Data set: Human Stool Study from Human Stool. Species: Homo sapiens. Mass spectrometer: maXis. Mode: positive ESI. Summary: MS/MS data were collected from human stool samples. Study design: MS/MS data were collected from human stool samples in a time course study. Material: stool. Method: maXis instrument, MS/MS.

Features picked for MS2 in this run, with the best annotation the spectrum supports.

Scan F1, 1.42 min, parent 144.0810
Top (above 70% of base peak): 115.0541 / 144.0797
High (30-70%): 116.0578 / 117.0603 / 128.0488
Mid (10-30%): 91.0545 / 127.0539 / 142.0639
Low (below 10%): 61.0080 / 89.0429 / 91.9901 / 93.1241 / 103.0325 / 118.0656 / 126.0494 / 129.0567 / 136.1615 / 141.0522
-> Ion formula C10H10N+; adduct and structure open.
Peaks:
91.0545 C7H7+ (loss of C3H3N)
115.0541 C9H7+ (loss of CH3N)
127.0539 C10H7+ (loss of NH3)
128.0488 C9H6N+ (loss of CH4)
144.0797 precursor

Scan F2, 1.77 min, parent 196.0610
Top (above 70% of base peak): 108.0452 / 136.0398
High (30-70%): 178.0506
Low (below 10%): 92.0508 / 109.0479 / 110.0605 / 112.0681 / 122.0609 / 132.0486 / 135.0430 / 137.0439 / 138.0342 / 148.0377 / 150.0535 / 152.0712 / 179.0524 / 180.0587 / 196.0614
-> Tentative: N-Acetyl Mesalazine (C9H9NO4, [M+H]+), O=C(C)Nc1ccc(O)c(C(=O)O)c1, or a close isomer.
Peaks:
108.0452 C6H6NO+ (loss of C3H4O3)
110.0605 C6H8NO+ (loss of C3H2O3)
136.0398 C7H6NO2+ (loss of C2H4O2)
150.0535 C8H8NO2+ (loss of CH2O2)
152.0712 C8H10NO2+ (loss of CO2)
178.0506 C9H8NO3+ (loss of H2O)
196.0614 precursor

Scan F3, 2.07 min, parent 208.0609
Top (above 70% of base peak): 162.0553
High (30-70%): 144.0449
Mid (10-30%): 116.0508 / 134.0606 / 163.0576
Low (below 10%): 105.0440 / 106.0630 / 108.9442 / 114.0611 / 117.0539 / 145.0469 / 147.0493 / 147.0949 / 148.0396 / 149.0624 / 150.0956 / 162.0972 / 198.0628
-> Likely formula C10H9NO4 ([M+H]+, ion C10H10NO4+).
Ranked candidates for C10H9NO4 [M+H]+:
2-(7-hydroxy-2-oxo-1,3-dihydroindol-3-yl)acetic acid, O=C(O)CC1C(=O)Nc2c(O)cccc21 (14%)
2-(6-hydroxy-2-oxo-1,3-dihydroindol-3-yl)acetic acid, O=C(O)CC1C(=O)Nc2cc(O)ccc21 (5%)
2-(5-hydroxy-2-oxo-1,3-dihydroindol-3-yl)acetic acid, O=C(O)CC1C(=O)Nc2ccc(O)cc21 (in silico) (3%)
other (78%)
Peaks:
116.0508 C8H6N+ (loss of C2H4O4)
134.0606 C8H8NO+ (loss of C2H2O3)
144.0449 C9H6NO+ (loss of CH2O2 + H2O)
148.0396 C8H6NO2+ (loss of C2H4O2)
162.0553 C9H8NO2+ (loss of CH2O2)

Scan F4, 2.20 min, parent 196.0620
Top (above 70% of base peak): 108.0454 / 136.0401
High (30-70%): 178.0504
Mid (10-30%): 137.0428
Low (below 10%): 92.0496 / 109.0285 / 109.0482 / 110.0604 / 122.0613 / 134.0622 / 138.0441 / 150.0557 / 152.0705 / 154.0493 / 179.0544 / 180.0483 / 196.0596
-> C9H9NO4, [M+H]+: N-Acetyl Mesalazine or an isomer (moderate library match). CC(=O)Nc1ccc(O)c(C(=O)O)c1.
Peaks:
108.0454 C6H6NO+ (loss of C3H4O3)
110.0604 C6H8NO+ (loss of C3H2O3)
136.0401 C7H6NO2+ (loss of C2H4O2)
150.0557 C8H8NO2+ (loss of CH2O2)
152.0705 C8H10NO2+ (loss of CO2)
154.0493 C7H8NO3+ (loss of C2H2O)
178.0504 C9H8NO3+ (loss of H2O)
196.0596 precursor

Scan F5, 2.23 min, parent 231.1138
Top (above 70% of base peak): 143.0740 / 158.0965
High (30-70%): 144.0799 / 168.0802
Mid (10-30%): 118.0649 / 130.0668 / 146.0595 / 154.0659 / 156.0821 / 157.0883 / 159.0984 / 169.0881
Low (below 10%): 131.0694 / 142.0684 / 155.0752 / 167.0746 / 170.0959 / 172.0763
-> [M+H]+ of C13H14N2O2. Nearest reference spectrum Tetrahydroharman-3-carboxylic acid, CC1NC(C(=O)O)Cc2c1[nH]c1ccccc21; the fit is partial, so an isomer is as likely.
Peaks:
118.0649 C8H8N+
130.0668 C9H8N+
146.0595 C9H8NO+ (loss of C4H7NO)
154.0659 C11H8N+ (loss of C2H7NO2)
156.0821 C11H10N+ (loss of C2H5NO2)
158.0965 C11H12N+ (loss of C2H3NO2)
168.0802 C12H10N+ (loss of CH5NO2)
170.0959 C12H12N+ (loss of CH3NO2)

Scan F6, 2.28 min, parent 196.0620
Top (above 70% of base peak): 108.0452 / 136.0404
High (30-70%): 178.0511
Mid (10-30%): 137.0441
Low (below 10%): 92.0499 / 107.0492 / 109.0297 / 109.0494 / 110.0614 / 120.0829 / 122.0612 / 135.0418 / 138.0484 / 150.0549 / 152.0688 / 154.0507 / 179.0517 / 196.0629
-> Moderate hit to N-Acetyl Mesalazine, c1cc(O)c(C(=O)O)cc1NC(C)=O; C9H9NO4 as [M+H]+. The formula is firmer than the structure.
Peaks:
108.0452 C6H6NO+ (loss of C3H4O3)
110.0614 C6H8NO+ (loss of C3H2O3)
136.0404 C7H6NO2+ (loss of C2H4O2)
150.0549 C8H8NO2+ (loss of CH2O2)
152.0688 C8H10NO2+ (loss of CO2)
154.0507 C7H8NO3+ (loss of C2H2O)
178.0511 C9H8NO3+ (loss of H2O)

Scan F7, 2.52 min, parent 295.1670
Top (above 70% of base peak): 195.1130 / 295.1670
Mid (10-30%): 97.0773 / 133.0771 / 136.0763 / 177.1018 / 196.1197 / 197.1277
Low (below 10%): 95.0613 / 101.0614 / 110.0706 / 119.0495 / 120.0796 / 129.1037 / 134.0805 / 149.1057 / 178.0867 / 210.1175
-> Ion formula C15H23N2O4+; adduct and structure open.
Peaks:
95.0613 C5H7N2+
97.0773 C5H9N2+
101.0614 C5H9O2+
120.0796 C8H10N+
129.1037 C6H13N2O+
133.0771 C8H9N2+
136.0763 C8H10NO+
177.1018 C10H13N2O+
178.0867 C10H12NO2+
195.1130 C10H15N2O2+
197.1277 C10H17N2O2+ (loss of C5H6O2)
295.1670 precursor

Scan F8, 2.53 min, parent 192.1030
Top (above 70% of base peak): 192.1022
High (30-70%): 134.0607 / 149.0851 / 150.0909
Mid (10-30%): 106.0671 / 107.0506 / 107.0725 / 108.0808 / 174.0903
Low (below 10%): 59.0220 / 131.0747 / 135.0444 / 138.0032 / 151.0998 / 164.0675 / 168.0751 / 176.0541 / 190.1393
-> Ion formula C11H14NO2+; adduct and structure open.
Peaks:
106.0671 C7H8N+ (loss of C4H6O2)
107.0506 C7H7O+ (loss of C4H7NO)
108.0808 C7H10N+ (loss of C4H4O2)
134.0607 C8H8NO+ (loss of C3H6O)
135.0444 C8H7O2+ (loss of C3H7N)
150.0909 C9H12NO+ (loss of C2H2O)
174.0903 C11H12NO+ (loss of H2O)
192.1022 precursor

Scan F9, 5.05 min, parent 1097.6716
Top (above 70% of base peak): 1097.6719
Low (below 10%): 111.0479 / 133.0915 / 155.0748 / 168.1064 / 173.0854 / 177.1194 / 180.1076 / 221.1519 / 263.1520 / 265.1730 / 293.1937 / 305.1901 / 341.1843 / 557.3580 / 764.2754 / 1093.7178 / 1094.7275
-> No confident match or formula.

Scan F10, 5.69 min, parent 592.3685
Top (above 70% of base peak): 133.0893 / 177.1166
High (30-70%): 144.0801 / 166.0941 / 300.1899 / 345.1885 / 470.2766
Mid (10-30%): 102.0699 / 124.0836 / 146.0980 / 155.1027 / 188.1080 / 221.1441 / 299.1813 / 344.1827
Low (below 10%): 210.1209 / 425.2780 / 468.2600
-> Unassigned.

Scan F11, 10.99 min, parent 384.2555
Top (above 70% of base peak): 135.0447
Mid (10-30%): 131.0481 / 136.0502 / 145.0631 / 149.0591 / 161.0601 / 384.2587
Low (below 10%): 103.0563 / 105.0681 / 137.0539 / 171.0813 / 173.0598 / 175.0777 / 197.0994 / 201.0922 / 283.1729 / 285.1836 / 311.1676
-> C24H33NO3, [M+H]+: guineensine or an isomer (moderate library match). CC(C)CNC(=O)C=CC=CCCCCCCC=Cc1ccc2c(c1)OCO2 Chain, branch and double-bond positions are not determined.
Peaks:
105.0681 C8H9+
131.0481 C9H7O+
135.0447 C8H7O2+
145.0631 C10H9O+
149.0591 C9H9O2+
161.0601 C10H9O2+
171.0813 C12H11O+
173.0598 C11H9O2+
201.0922 C13H13O2+
311.1676 C20H23O3+ (loss of C4H11N)

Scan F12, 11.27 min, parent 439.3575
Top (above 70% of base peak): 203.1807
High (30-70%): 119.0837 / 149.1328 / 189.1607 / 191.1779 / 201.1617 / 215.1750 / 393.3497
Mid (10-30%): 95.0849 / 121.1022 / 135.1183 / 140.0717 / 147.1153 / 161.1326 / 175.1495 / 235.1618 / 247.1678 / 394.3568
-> Ion formula C30H47O2+; adduct and structure open.
Peaks:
95.0849 C7H11+
119.0837 C9H11+
121.1022 C9H13+
135.1183 C10H15+
147.1153 C11H15+
149.1328 C11H17+
161.1326 C12H17+
175.1495 C13H19+
191.1779 C14H23+
201.1617 C15H21+
203.1807 C15H23+
247.1678 C16H23O2+
393.3497 C29H45+ (loss of CH2O2)

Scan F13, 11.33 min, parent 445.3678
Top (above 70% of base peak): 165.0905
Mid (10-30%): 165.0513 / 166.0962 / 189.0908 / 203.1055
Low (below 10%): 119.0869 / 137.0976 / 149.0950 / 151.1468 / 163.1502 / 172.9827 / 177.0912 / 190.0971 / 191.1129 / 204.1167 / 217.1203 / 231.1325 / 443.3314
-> Ion formula C29H49O3+; adduct and structure open.
Ranked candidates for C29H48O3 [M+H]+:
Cc1c(C)c2c(c(C)c1O)CC(=O)C(C)(CCCC(C)CCCC(C)CCCC(C)C)O2 (21%)
Cc1c(C)c2c(c(C)c1O)CCC(C=O)(CCCC(C)CCCC(C)CCCC(C)C)O2 (in silico) (3%)
other (76%)
Peaks:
119.0869 C9H11+
137.0976 C9H13O+
149.0950 C10H13O+
151.1468 C11H19+
165.0905 C10H13O2+
177.0912 C11H13O2+
189.0908 C12H13O2+
203.1055 C13H15O2+
217.1203 C14H17O2+
